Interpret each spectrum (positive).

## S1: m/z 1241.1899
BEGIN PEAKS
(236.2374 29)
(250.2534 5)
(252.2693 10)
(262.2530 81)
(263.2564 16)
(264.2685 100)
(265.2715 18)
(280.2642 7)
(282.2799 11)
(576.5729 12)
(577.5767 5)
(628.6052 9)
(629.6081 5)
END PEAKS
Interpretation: Unassigned. Observed at 7.1 min.

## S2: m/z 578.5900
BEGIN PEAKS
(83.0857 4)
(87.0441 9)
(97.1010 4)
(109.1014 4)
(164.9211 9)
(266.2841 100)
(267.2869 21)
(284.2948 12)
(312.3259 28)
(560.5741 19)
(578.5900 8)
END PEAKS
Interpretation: The ion is C38H76NO2+. Observed at 7.5 min.
Possible structures for C38H75NO2 [M+H]+ (probability): N-[(E,2S,3R)-3-hydroxyoctadec-4-en-2-yl]icosanamide, CCCCCCCCCCCCCC=CC(O)C(C)NC(=O)CCCCCCCCCCCCCCCCCCC, p=0.22 | not listed, p=0.78
Fragment ions: 83.0857 = C6H11+ | 87.0441 = C4H7O2+ | 97.1010 = C7H13+ | 109.1014 = C8H13+ | 266.2841 = C18H36N+ | 284.2948 = C18H38NO+ | 312.3259 = C20H42NO+ | 560.5741 = C38H74NO+ | 578.5900 = precursor

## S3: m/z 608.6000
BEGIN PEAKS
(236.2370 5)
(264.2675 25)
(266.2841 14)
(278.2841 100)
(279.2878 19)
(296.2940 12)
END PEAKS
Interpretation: Ion C39H78NO3+, likely [M+H]+ of C39H77NO3; structure open. Class: Sphingolipids. Observed at 7.6 min.
Fragment ions: 236.2370 = C16H30N+ | 264.2675 = C18H34N+ | 266.2841 = C18H36N+ | 278.2841 = C19H36N+ | 296.2940 = C19H38NO+

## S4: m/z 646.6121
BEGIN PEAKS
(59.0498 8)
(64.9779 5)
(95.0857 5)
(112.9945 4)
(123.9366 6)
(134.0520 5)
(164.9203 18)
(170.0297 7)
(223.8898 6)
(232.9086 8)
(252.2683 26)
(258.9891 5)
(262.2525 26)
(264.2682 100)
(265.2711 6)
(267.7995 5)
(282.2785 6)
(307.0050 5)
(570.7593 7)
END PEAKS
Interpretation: ceramide; Cer 18:1;O2/24:2; C42H79NO3; [M+H]+. Observed at 7.6 min.
Fragment ions: 59.0498 = C3H7O+ | 95.0857 = C7H11+ | 252.2683 = C17H34N+ | 262.2525 = C18H32N+ | 264.2682 = C18H34N+ | 282.2785 = C18H36NO+

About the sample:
Organism: Homo sapiens
Acquired on: Q Exactive
Sample: extract: ethanol-water (9:1); method: C18 reverse phase, positive ESI, Q Exactive; time: day 7; material: feces
Keywords: SEED, untargeted metabolomics, fecal
